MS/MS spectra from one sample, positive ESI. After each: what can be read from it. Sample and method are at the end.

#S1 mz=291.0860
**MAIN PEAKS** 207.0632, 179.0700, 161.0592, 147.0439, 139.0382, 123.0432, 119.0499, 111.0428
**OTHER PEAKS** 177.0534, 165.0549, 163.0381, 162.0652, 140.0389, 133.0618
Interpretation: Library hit: epicatechin; C15H14O6; [M+H]+; Oc1cc(O)c2c(c1)OC(c1ccc(O)c(O)c1)C(O)C2. Ambiguous: 3`,4,4`,5,7-Pentahydroxyflavan (Oc1cc(O)c2c(c1)OC(c1ccc(O)c(O)c1)CC2O) fits too. (Phenylpropanoids and polyketides / Flavonoids). RT 2.0 min.
Assigned peaks: m/z 119.0499 C8H7O+ | m/z 123.0432 C7H7O2+ | m/z 139.0382 C7H7O3+ | m/z 147.0439 C9H7O2+ | m/z 161.0592 C10H9O2+ | m/z 163.0381 C9H7O3+ | m/z 165.0549 C9H9O3+ | m/z 179.0700 C10H11O3+

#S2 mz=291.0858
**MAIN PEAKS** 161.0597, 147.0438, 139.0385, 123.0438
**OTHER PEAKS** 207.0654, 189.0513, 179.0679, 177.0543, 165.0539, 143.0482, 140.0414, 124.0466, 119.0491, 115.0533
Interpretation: C15H14O6, seen as [M+H]+. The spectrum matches epicatechin, Oc1cc(O)c2c(c1)OC(c1ccc(O)c(O)c1)C(O)C2 (MSI level 2). Ambiguous: 3`,4,4`,5,7-Pentahydroxyflavan (Oc1cc(O)c2c(c1)OC(c1ccc(O)c(O)c1)CC2O) fits too. RT 2.0 min.
Assigned peaks: m/z 115.0533 C9H7+ | m/z 119.0491 C8H7O+ | m/z 123.0438 C7H7O2+ | m/z 139.0385 C7H7O3+ | m/z 143.0482 C10H7O+ | m/z 147.0438 C9H7O2+ | m/z 161.0597 C10H9O2+ | m/z 165.0539 C9H9O3+ | m/z 177.0543 C10H9O3+ | m/z 207.0654 C11H11O4+

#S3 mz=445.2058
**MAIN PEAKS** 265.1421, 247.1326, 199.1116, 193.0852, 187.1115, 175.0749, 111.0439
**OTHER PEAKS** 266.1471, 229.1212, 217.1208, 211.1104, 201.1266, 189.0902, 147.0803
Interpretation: C21H32O10, [M+H]+, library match (level 2). SMILES CC(C=CC1(O)C2(C)COC1(C)CC(OC1OC(CO)C(O)C(O)C1O)C2)=CC(=O)O Regioisomers cannot be ruled out by MS2. Class: Lipids and lipid-like molecules > Prenol lipids. RT 2.5 min.
Assigned peaks: m/z 111.0439 C6H7O2+ | m/z 147.0803 C10H11O+ | m/z 175.0749 C11H11O2+ | m/z 187.1115 C13H15O+ | m/z 189.0902 C12H13O2+ | m/z 193.0852 C11H13O3+ | m/z 199.1116 C14H15O+ | m/z 201.1266 C14H17O+ | m/z 229.1212 C15H17O2+ | m/z 247.1326 C15H19O3+ | m/z 265.1421 C15H21O4+

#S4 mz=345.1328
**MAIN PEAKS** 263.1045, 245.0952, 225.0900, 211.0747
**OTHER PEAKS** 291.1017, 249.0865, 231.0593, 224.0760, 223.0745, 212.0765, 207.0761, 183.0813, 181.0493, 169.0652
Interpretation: Ion C19H21O6+, likely [M+H]+ of C19H20O6; structure open. RT 2.7 min.
Assigned peaks: m/z 169.0652 C12H9O+ | m/z 181.0493 C9H9O4+ | m/z 183.0813 C13H11O+ | m/z 211.0747 C14H11O2+ | m/z 223.0745 C15H11O2+ | m/z 225.0900 C15H13O2+ | m/z 245.0952 C18H13O+ | m/z 291.1017 C19H15O3+
Candidates for C19H20O6 [M+H]+, with the chance of each: carpinontriol B, O=C1CCc2ccc(O)c(c2)-c2cc(ccc2O)CC(O)C(O)C1O: 0.14 | Carpinontriol A, O=C1CC(O)C(O)Cc2ccc(O)c(c2)-c2cc(ccc2O)CC1O: 0.11 | O=C1CC(O)Cc2ccc(O)c(c2)-c2cc(ccc2O)CC(O)C1O: 0.05 | other: 0.70

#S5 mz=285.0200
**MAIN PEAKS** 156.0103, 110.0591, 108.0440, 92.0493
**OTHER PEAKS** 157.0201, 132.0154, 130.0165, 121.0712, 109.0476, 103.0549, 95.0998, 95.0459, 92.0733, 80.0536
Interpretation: Formula C10H9ClN4O2S, ion [M+H]+. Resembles Sulfachloropyridazine (Nc1ccc(S(=O)(=O)Nc2ccc(Cl)nn2)cc1) but not peak for peak; possibly an isomer. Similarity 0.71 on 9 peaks. RT 2.7 min.
Assigned peaks: m/z 92.0493 C6H6N+ | m/z 108.0440 C6H6NO+ | m/z 130.0165 C4H5ClN3+ | m/z 156.0103 C4H4N4OS+•

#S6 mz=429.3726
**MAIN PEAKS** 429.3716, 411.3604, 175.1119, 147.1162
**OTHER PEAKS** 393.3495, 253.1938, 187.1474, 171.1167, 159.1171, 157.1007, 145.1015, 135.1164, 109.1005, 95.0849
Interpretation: Ion C29H49O2+, likely [M+H]+ of C29H48O2; structure open. RT 8.5 min.
Assigned peaks: m/z 95.0849 C7H11+ | m/z 109.1005 C8H13+ | m/z 135.1164 C10H15+ | m/z 145.1015 C11H13+ | m/z 147.1162 C11H15+ | m/z 157.1007 C12H13+ | m/z 159.1171 C12H15+ | m/z 171.1167 C13H15+ | m/z 175.1119 C12H15O+ | m/z 187.1474 C14H19+ | m/z 393.3495 C29H45+ | m/z 411.3604 C29H47O+ | m/z 429.3716 C29H49O2+ (precursor)
Candidates for C29H48O2 [M+H]+, with the chance of each: CCC(CCC(C)C1CCC2C3C(=O)C=C4CC(O)CCC4(C)C3CCC12C)C(C)C: 0.14 | CCC(CCC(C)C1CCC2C3C(C=O)=C4CC(O)CCC4(C)C3CCC12C)C(C)C: 0.06 | other: 0.80

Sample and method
Sample origin: Homo sapiens
Instrument: maXis
Study design: Skin swab metabolomics from transplant recipients on immunosuppressant therapy. Swabs were taken from face, hand and axilla at two visits (clinic ). The design supports comparing body sites within the same subjects.
This injection: extract: methanol 100%; clinical group: transplant recipients, chronic illness; time: clinic visit; method: reverse phase C18, ESI positive, maXis Impact HD; material: face skin swab; treatment: immunosuppressant therapy after organ transplant; side: Right
Title: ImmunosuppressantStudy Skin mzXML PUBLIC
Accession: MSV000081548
